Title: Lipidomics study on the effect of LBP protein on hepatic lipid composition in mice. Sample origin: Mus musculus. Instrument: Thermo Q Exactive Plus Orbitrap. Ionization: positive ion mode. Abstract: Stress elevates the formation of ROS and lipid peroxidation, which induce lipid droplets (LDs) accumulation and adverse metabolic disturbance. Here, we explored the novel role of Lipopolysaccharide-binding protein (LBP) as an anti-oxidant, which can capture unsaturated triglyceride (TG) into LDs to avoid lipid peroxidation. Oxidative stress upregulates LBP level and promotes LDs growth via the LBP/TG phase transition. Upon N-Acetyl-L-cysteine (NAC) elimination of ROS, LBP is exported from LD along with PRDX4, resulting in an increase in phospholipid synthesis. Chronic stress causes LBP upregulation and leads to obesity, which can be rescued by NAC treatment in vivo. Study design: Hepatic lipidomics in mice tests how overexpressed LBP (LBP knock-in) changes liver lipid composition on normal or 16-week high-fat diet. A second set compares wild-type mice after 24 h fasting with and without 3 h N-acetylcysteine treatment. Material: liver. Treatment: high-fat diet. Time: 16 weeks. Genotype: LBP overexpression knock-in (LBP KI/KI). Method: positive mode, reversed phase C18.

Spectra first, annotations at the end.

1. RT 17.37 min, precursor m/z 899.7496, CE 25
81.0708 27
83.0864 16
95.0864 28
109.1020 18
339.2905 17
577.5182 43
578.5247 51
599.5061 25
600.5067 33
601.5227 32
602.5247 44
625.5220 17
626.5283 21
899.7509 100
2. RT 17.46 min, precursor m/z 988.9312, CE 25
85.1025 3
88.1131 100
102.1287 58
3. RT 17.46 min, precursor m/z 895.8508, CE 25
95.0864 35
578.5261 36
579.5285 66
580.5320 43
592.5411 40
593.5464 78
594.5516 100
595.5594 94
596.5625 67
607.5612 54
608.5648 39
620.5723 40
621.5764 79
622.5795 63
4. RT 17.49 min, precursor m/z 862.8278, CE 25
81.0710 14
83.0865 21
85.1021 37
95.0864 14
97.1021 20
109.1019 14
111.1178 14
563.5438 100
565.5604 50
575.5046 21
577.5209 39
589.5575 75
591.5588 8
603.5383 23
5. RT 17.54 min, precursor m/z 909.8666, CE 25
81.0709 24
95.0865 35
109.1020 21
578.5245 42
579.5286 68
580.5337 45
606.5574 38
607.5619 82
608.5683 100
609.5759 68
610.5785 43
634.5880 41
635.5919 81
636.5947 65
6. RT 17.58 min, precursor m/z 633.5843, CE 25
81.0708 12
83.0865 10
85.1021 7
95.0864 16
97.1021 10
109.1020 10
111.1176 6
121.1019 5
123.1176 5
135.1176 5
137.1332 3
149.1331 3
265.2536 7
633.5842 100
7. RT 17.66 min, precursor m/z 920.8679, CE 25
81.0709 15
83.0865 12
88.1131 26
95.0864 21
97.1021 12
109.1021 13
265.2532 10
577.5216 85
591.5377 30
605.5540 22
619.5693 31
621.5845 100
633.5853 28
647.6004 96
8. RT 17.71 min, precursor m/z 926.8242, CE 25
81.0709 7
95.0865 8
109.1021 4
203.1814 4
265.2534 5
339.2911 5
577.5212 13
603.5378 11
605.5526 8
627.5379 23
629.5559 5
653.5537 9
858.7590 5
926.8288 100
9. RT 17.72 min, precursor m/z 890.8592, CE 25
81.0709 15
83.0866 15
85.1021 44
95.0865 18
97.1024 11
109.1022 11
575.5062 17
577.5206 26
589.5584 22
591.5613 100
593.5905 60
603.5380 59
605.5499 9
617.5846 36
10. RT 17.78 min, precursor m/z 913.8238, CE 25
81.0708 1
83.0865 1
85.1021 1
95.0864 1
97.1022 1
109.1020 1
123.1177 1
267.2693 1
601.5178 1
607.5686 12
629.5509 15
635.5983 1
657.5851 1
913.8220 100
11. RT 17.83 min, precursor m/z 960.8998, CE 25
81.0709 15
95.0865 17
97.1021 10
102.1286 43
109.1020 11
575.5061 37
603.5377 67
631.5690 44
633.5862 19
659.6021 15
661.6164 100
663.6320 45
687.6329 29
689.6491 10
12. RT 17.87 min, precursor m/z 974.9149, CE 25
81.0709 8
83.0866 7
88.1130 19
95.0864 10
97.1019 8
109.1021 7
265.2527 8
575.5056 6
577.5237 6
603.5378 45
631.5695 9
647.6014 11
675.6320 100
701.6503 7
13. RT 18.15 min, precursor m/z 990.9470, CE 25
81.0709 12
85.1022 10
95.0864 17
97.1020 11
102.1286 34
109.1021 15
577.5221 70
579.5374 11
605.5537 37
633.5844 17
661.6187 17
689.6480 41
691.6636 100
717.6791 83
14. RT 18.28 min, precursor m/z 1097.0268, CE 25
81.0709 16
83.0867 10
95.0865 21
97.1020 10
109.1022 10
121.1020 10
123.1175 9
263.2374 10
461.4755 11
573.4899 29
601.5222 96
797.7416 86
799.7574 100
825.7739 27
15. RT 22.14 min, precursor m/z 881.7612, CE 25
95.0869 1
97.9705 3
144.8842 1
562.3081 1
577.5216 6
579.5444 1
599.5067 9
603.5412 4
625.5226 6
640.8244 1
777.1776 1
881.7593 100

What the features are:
1 (899.7496): Ion formula probably C55H104KO6+.
Peak assignments: m/z 81.0708 C6H9+ | m/z 83.0864 C6H11+ | m/z 95.0864 C7H11+ | m/z 109.1020 C8H13+ | m/z 578.5247 C39H71K+• | m/z 601.5227 C39H69O4+ | m/z 625.5220 C36H74KO5+ | m/z 899.7509 C55H104KO6+ (precursor)
2 (988.9312): Ion formula C63H122NO6+; adduct and structure open. Estimated probability 0.91.
3 (895.8508): Ion formula C55H111N2O6+; adduct and structure open. This ion alone may not settle the call.
Peak assignments: m/z 95.0864 C7H11+ | m/z 594.5516 C37H72NO4+ | m/z 608.5648 C38H74NO4+
4 (862.8278): Ion formula probably C55H108NO5+.
Peak assignments: m/z 81.0710 C6H9+ | m/z 83.0865 C6H11+ | m/z 85.1021 C6H13+ | m/z 95.0864 C7H11+ | m/z 97.1021 C7H13+ | m/z 109.1019 C8H13+ | m/z 111.1178 C8H15+ | m/z 563.5438 C37H71O3+ | m/z 565.5604 C37H73O3+
5 (909.8666): Ion formula C56H113N2O6+; adduct and structure open. This ion alone may not settle the call.
Peak assignments: m/z 81.0709 C6H9+ | m/z 95.0865 C7H11+ | m/z 109.1020 C8H13+ | m/z 580.5337 C36H70NO4+ | m/z 608.5683 C38H74NO4+
6 (633.5843): Ion formula C41H77O4+; adduct and structure open. Estimated probability 0.94.
Peak assignments: m/z 81.0708 C6H9+ | m/z 83.0865 C6H11+ | m/z 85.1021 C6H13+ | m/z 95.0864 C7H11+ | m/z 97.1021 C7H13+ | m/z 109.1020 C8H13+ | m/z 111.1176 C8H15+ | m/z 123.1176 C9H15+ | m/z 135.1176 C10H15+ | m/z 137.1332 C10H17+ | m/z 149.1331 C11H17+ | m/z 633.5842 C41H77O4+ (precursor)
7 (920.8679): Ion formula C58H114NO6+; adduct and structure open. Estimated probability 0.99.
Peak assignments: m/z 81.0709 C6H9+ | m/z 83.0865 C6H11+ | m/z 95.0864 C7H11+ | m/z 97.1021 C7H13+ | m/z 109.1021 C8H13+ | m/z 577.5216 C37H69O4+ | m/z 591.5377 C38H71O4+ | m/z 605.5540 C39H73O4+ | m/z 619.5693 C40H75O4+ | m/z 621.5845 C40H77O4+ | m/z 633.5853 C41H77O4+ | m/z 647.6004 C42H79O4+
8 (926.8242): Ion formula C59H108NO6+; adduct and structure open.
Peak assignments: m/z 81.0709 C6H9+ | m/z 95.0865 C7H11+ | m/z 109.1021 C8H13+ | m/z 203.1814 C15H23+ | m/z 339.2911 C21H39O3+ | m/z 603.5378 C39H71O4+ | m/z 627.5379 C41H71O4+ | m/z 629.5559 C41H73O4+ | m/z 653.5537 C43H73O4+ | m/z 858.7590 C54H100NO6+ loss of C5H8 | m/z 926.8288 C59H108NO6+ (precursor)
9 (890.8592): Ion formula C57H112NO5+; adduct and structure open.
Peak assignments: m/z 81.0709 C6H9+ | m/z 83.0866 C6H11+ | m/z 85.1021 C6H13+ | m/z 95.0865 C7H11+ | m/z 97.1024 C7H13+ | m/z 109.1022 C8H13+ | m/z 589.5584 C39H73O3+ | m/z 593.5905 C39H77O3+
10 (913.8238): Ion formula probably C57H110NaO6+.
Peak assignments: m/z 81.0708 C6H9+ | m/z 83.0865 C6H11+ | m/z 85.1021 C6H13+ | m/z 95.0864 C7H11+ | m/z 97.1022 C7H13+ | m/z 109.1020 C8H13+ | m/z 607.5686 C37H76NaO4+ | m/z 629.5509 C39H74NaO4+ | m/z 635.5983 C39H80NaO4+ | m/z 657.5851 C41H78NaO4+ | m/z 913.8220 C57H110NaO6+ (precursor)
11 (960.8998): Ion formula C61H118NO6+; adduct and structure open. Class: Glycerolipids. Estimated probability 1.00.
Peak assignments: m/z 81.0709 C6H9+ | m/z 95.0865 C7H11+ | m/z 97.1021 C7H13+ | m/z 109.1020 C8H13+ | m/z 575.5061 C37H67O4+ | m/z 603.5377 C39H71O4+ | m/z 631.5690 C41H75O4+ | m/z 633.5862 C41H77O4+ | m/z 659.6021 C43H79O4+ | m/z 661.6164 C43H81O4+ | m/z 663.6320 C43H83O4+ | m/z 687.6329 C45H83O4+ | m/z 689.6491 C45H85O4+
12 (974.9149): Ion formula C62H120NO6+; adduct and structure open.
Peak assignments: m/z 81.0709 C6H9+ | m/z 83.0866 C6H11+ | m/z 95.0864 C7H11+ | m/z 97.1019 C7H13+ | m/z 109.1021 C8H13+ | m/z 577.5237 C37H69O4+ | m/z 603.5378 C39H71O4+ | m/z 631.5695 C41H75O4+ | m/z 647.6014 C42H79O4+ | m/z 675.6320 C44H83O4+ | m/z 701.6503 C46H85O4+
13 (990.9470): Ion formula C63H124NO6+; adduct and structure open. Estimated probability 0.99.
Peak assignments: m/z 81.0709 C6H9+ | m/z 85.1022 C6H13+ | m/z 95.0864 C7H11+ | m/z 97.1020 C7H13+ | m/z 109.1021 C8H13+ | m/z 577.5221 C37H69O4+ | m/z 579.5374 C37H71O4+ | m/z 605.5537 C39H73O4+ | m/z 633.5844 C41H77O4+ | m/z 661.6187 C43H81O4+ | m/z 689.6480 C45H85O4+ | m/z 691.6636 C45H87O4+ | m/z 717.6791 C47H89O4+
14 (1097.0268): Ion formula probably C71H134NO6+.
Peak assignments: m/z 81.0709 C6H9+ | m/z 83.0867 C6H11+ | m/z 95.0865 C7H11+ | m/z 97.1020 C7H13+ | m/z 109.1022 C8H13+ | m/z 123.1175 C9H15+ | m/z 461.4755 C32H61O+ | m/z 797.7416 C53H97O4+ | m/z 799.7574 C53H99O4+ | m/z 825.7739 C55H101O4+
15 (881.7612): Ion C55H102NaO6+, likely [M+Na]+ of C55H102O6; structure open.
Peak assignments: m/z 95.0869 C7H11+ | m/z 603.5412 C39H71O4+ | m/z 625.5226 C39H70NaO4+ | m/z 881.7593 C55H102NaO6+ (precursor)
